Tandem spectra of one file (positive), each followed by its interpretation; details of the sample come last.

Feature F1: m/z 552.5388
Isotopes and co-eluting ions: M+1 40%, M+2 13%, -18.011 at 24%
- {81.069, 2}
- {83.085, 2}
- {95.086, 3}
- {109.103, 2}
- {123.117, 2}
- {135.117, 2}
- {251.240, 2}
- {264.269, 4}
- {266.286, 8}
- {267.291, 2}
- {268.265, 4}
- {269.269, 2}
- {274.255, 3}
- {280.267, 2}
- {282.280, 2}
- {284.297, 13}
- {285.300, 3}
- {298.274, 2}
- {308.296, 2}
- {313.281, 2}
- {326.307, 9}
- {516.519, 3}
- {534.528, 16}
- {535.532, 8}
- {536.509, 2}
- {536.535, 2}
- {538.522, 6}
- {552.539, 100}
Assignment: Ion formula C35H70NO3+; adduct and structure open. Likely class: Sphingolipids. Confidence 0.99. Observed at 10.1 min.
Peaks:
  81.069: C6H9+
  83.085: C6H11+
  95.086: C7H11+
  123.117: C9H15+
  135.117: C10H15+
  264.269: C18H34N+
  266.286: C18H36N+
  268.265: C17H34NO+
  274.255: C19H32N+
  282.280: C18H36NO+
  284.297: C18H38NO+
  298.274: C18H36NO2+
  308.296: C20H38NO+
  326.307: C20H40NO2+
  534.528: C35H68NO2+ (loss of H2O)
  538.522: C34H68NO3+ (loss of CH2)
  552.539: C35H70NO3+ (precursor)

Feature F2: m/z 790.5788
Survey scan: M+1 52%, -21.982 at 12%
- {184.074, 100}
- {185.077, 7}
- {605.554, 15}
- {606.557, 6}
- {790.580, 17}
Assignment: [M+H]+ of PC O-38:7, C46H80NO7P (rule-based lipid annotation). Observed at 10.1 min.
Peaks:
  184.074: C5H15NO4P+
  605.554: C39H73O4+
  790.580: C46H81NO7P+ (precursor)

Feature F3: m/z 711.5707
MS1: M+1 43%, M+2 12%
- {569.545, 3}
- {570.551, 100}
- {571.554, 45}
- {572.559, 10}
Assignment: Not annotated. Observed at 10.2 min.

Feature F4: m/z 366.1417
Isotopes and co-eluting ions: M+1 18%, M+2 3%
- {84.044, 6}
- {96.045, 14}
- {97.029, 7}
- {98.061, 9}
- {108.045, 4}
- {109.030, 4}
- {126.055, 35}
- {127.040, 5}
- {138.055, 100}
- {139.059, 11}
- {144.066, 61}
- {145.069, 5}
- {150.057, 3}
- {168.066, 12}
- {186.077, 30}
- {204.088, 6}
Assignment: [M+H-H2O]+, C14H25NO11, CC(=O)NC1C(O)OC(CO)C(O)C1OC1OC(CO)C(O)C(O)C1O, Glycan Lacto-N-biose [level 2] Stereochemistry is not determined. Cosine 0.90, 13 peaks. Observed at 10.2 min.
Peaks:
  84.044: C4H6NO+
  96.045: C5H6NO+
  97.029: C5H5O2+
  98.061: C5H8NO+
  126.055: C6H8NO2+
  127.040: C6H7O3+
  138.055: C7H8NO2+
  144.066: C6H10NO3+
  168.066: C8H10NO3+
  186.077: C8H12NO4+
  204.088: C8H14NO5+

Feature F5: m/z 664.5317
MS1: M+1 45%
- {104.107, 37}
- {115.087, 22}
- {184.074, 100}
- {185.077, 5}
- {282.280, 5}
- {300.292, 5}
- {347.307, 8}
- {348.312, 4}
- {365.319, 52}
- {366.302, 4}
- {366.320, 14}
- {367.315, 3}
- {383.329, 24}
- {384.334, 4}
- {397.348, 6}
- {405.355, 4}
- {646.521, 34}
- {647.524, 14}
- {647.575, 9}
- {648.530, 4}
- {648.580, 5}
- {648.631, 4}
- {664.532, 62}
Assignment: Lipid: PC O-28:0 (C36H74NO7P, [M+H]+). Only the total of carbons and double bonds is known. Observed at 10.3 min.
Peaks:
  104.107: C5H14NO+
  184.074: C5H15NO4P+
  282.280: C18H36NO+
  300.292: C18H38NO2+
  348.312: C19H42NO4+
  646.521: C36H73NO6P+ (loss of H2O)
  664.532: C36H75NO7P+ (precursor)

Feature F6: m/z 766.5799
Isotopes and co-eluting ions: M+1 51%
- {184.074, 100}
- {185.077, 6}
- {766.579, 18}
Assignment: ether phosphatidylcholine; PC O-36:5; C44H80NO7P; [M+H]+. Observed at 10.3 min.
Peaks:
  184.074: C5H15NO4P+
  766.579: C44H81NO7P+ (precursor)

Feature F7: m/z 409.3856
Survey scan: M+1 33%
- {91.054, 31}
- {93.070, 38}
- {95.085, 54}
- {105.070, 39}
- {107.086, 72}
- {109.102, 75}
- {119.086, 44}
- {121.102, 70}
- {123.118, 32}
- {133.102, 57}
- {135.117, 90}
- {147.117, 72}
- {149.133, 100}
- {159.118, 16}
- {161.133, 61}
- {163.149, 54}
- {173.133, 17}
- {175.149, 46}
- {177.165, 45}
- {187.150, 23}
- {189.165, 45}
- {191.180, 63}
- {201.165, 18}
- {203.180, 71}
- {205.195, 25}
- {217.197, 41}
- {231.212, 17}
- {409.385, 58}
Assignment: Ion formula C30H49+; adduct and structure open. Confidence 1.00. Observed at 10.3 min.
Peaks:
  91.054: C7H7+
  93.070: C7H9+
  95.085: C7H11+
  105.070: C8H9+
  107.086: C8H11+
  109.102: C8H13+
  119.086: C9H11+
  121.102: C9H13+
  123.118: C9H15+
  133.102: C10H13+
  135.117: C10H15+
  147.117: C11H15+
  149.133: C11H17+
  159.118: C12H15+
  161.133: C12H17+
  163.149: C12H19+
  173.133: C13H17+
  175.149: C13H19+
  177.165: C13H21+
  187.150: C14H19+
  189.165: C14H21+
  191.180: C14H23+
  201.165: C15H21+
  203.180: C15H23+
  205.195: C15H25+
  231.212: C17H27+
  409.385: C30H49+ (precursor)

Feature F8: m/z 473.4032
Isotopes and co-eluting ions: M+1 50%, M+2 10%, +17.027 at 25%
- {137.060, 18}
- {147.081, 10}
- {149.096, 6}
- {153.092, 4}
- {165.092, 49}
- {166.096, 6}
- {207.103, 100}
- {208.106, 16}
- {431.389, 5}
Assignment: Formula C31H52O3, ion [M+H]+. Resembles alpha-TOCHOPHERYL ACETATE (CC(=O)Oc1c(C)c(C)c2c(c1C)CCC(C)(CCCC(C)CCCC(C)CCCC(C)C)O2) but not peak for peak; possibly an isomer. The spectrum does not place double bonds or branches. Observed at 10.3 min.
Peaks:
  147.081: C10H11O+
  149.096: C10H13O+
  153.092: C9H13O2+
  165.092: C10H13O2+
  207.103: C12H15O3+
  431.389: C29H51O2+ (loss of C2H2O)

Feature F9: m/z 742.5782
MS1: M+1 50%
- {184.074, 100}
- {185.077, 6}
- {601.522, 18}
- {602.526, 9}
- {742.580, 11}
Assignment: Level 3: PC O-34:3 | C42H80NO7P | [M+H]+. Sum composition; the individual chains are not resolved. Observed at 10.3 min.
Peaks:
  184.074: C5H15NO4P+
  601.522: C39H69O4+
  602.526: C35H73NO4P+
  742.580: C42H81NO7P+ (precursor)

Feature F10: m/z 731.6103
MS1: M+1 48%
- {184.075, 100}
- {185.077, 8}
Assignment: sphingomyelin; SM 36:1;O2; C41H83N2O6P; [M+H]+. Sum composition; the individual chains are not resolved. Observed at 10.4 min.
Peaks:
  184.075: C5H15NO4P+

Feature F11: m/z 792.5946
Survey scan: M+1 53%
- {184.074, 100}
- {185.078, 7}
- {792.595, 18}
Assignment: Lipid: PC O-38:6 (C46H82NO7P, [M+H]+). Sum composition; the individual chains are not resolved. Observed at 10.4 min.
Peaks:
  184.074: C5H15NO4P+
  792.595: C46H83NO7P+ (precursor)

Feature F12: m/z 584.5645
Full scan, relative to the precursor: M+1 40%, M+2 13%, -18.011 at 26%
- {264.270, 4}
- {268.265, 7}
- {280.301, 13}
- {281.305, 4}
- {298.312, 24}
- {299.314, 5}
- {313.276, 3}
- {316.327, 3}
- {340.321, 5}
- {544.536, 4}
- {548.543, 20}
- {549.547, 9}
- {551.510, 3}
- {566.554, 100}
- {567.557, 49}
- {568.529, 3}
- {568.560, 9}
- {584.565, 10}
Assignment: C36H74NO4+; most likely C36H73NO4 as [M+H]+. No structure assigned. Likely class: Sphingolipids. Confidence 0.97. Observed at 10.4 min.
Peaks:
  268.265: C17H34NO+
  280.301: C19H38N+
  298.312: C19H40NO+
  340.321: C21H42NO2+
  548.543: C36H70NO2+ (loss of 2 H2O)
  566.554: C36H72NO3+ (loss of H2O)
  584.565: C36H74NO4+ (precursor)

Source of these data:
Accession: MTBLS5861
